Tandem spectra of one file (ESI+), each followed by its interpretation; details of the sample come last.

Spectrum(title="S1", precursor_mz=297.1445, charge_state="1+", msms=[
    (297.146, 1.00, "C14H21N2O5+ precursor"),
    (279.134, 0.31, "C14H19N2O4+ loss of H2O"),
    (280.118, 0.21, "C14H18NO5+ loss of NH3"),
    (233.130, 0.17),
    (124.076, 0.16, "C7H10NO+"),
    (190.122, 0.15, "C12H16NO+"),
    (251.140, 0.13, "C13H19N2O3+ loss of CH2O2"),
    (110.060, 0.12, "C6H8NO+"),
    (233.079, 0.12),
    (205.085, 0.11),
    (234.112, 0.11, "C13H16NO3+ loss of CH5NO2"),
    (279.095, 0.09),
    (261.125, 0.09),
    (251.096, 0.09),
    (251.100, 0.09),
    (252.122, 0.08, "C13H18NO4+ loss of CH3NO"),
    (163.075, 0.08, "C10H11O2+"),
    (179.106, 0.08, "C11H15O2+")
])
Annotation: Composition C14H21N2O5+; not identified further. Confidence 0.99. Eluted at 2.8 min.

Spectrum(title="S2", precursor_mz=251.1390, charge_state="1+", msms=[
    (251.139, 1.00, "C13H19N2O3+ precursor"),
    (140.071, 0.51, "C7H10NO2+"),
    (234.113, 0.25, "C13H16NO3+ loss of NH3"),
    (233.129, 0.18, "C13H17N2O2+ loss of H2O"),
    (122.060, 0.17, "C7H8NO+"),
    (233.094, 0.09),
    (139.087, 0.07, "C7H11N2O+"),
    (206.118, 0.07, "C12H16NO2+ loss of CH3NO"),
    (192.101, 0.04, "C11H14NO2+ loss of C2H5NO"),
    (205.098, 0.04, "C11H13N2O2+ loss of C2H6O"),
    (188.107, 0.04, "C12H14NO+ loss of CH5NO2"),
    (189.088, 0.03),
    (138.055, 0.03, "C7H8NO2+"),
    (178.122, 0.03, "C11H16NO+ loss of C2H3NO2"),
    (159.080, 0.03, "C11H11O+ loss of C2H8N2O2"),
    (216.101, 0.03, "C13H14NO2+ loss of H2O + NH3"),
    (190.123, 0.03, "C12H16NO+ loss of CH3NO2"),
    (206.081, 0.03, "C11H12NO3+ loss of C2H7N")
])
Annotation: Composition C13H19N2O3+; not identified further. Confidence 1.00. Eluted at 2.8 min.

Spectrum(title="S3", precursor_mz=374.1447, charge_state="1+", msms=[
    (339.108, 1.00, "C16H19O8+ loss of H2O + NH3"),
    (321.097, 0.66, "C16H17O7+ loss of 2 H2O + NH3"),
    (293.102, 0.55, "C15H17O6+ loss of CH7NO3"),
    (357.115, 0.51),
    (311.113, 0.45, "C15H19O7+ loss of CH5NO2"),
    (275.092, 0.44, "C15H15O5+ loss of CH9NO4"),
    (247.097, 0.32, "C14H15O4+"),
    (265.107, 0.25, "C14H17O5+"),
    (303.086, 0.24, "C16H15O6+ loss of H9NO3"),
    (321.134, 0.24),
    (233.080, 0.21, "C13H13O4+"),
    (339.144, 0.20),
    (231.102, 0.18, "C14H15O3+"),
    (205.085, 0.17),
    (279.088, 0.17),
    (189.091, 0.16, "C12H13O2+"),
    (257.081, 0.16, "C15H13O4+"),
    (229.086, 0.16, "C14H13O3+")
])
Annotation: C16H24NO9+; most likely C16H20O9 as [M+NH4]+. No structure assigned. Confidence 0.97. Eluted at 2.8 min.

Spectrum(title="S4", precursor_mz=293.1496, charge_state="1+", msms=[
    (293.151, 1.00, "C15H21N2O4+ precursor"),
    (275.139, 0.16, "C15H19N2O3+ loss of H2O"),
    (247.146, 0.08),
    (275.101, 0.07),
    (265.155, 0.06, "C14H21N2O3+ loss of CO"),
    (247.107, 0.05, "C13H15N2O3+ loss of C2H6O"),
    (167.082, 0.03, "C8H11N2O2+"),
    (276.124, 0.02, "C15H18NO4+ loss of NH3"),
    (173.096, 0.02, "C12H13O+"),
    (201.089, 0.02),
    (229.087, 0.02),
    (122.060, 0.02, "C7H8NO+"),
    (230.117, 0.02, "C14H16NO2+ loss of CH5NO2"),
    (124.076, 0.02, "C7H10NO+"),
    (187.075, 0.02, "C12H11O2+"),
    (249.122, 0.02),
    (249.161, 0.02, "C14H21N2O2+ loss of CO2"),
    (159.080, 0.02, "C11H11O+")
])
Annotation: Composition C15H21N2O4+; not identified further. Confidence 0.97. Eluted at 2.9 min.
Chance of each structure for C15H20N2O4 [M+H]+: Epiderstatin, CC1CC(C)C(O)=NC1=CC(=O)CC1CC(=O)N=C(O)C1: 9% | Bripiodionen, CC(C)C1OC(=C2C(=O)C(CC(N)=O)N=C2O)C=CC1C: 8% | not listed: 83%

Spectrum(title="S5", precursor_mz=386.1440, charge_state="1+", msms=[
    (351.108, 1.00, "C17H19O8+ loss of H2O + NH3"),
    (305.102, 0.68, "C16H17O6+ loss of CH7NO3"),
    (369.118, 0.58, "C17H21O9+ loss of NH3"),
    (333.097, 0.45, "C17H17O7+ loss of 2 H2O + NH3"),
    (323.113, 0.42, "C16H19O7+ loss of CH5NO2"),
    (287.092, 0.34, "C16H15O5+ loss of CH9NO4"),
    (333.134, 0.30),
    (351.145, 0.29),
    (259.097, 0.29, "C15H15O4+"),
    (368.135, 0.28, "C17H22NO8+ loss of H2O"),
    (350.124, 0.26, "C17H20NO7+ loss of 2 H2O"),
    (277.107, 0.23, "C15H17O5+"),
    (261.112, 0.23, "C15H17O4+"),
    (215.106, 0.20, "C14H15O2+"),
    (287.128, 0.19),
    (231.101, 0.19, "C14H15O3+"),
    (175.076, 0.18, "C11H11O2+"),
    (243.102, 0.18, "C15H15O3+")
])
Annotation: Composition C17H24NO9+; not identified further. Confidence 1.00. Eluted at 2.9 min.

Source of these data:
Source given for the study: environmental samples
Instrument: Q Exactive
Preparation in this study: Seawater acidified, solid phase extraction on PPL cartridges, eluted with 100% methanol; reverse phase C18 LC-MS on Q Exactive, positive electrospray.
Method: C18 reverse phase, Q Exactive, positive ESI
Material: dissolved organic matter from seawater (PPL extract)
Extract: solid phase extraction (PPL), methanol
Title: Lab ETNP 2017 and 2018
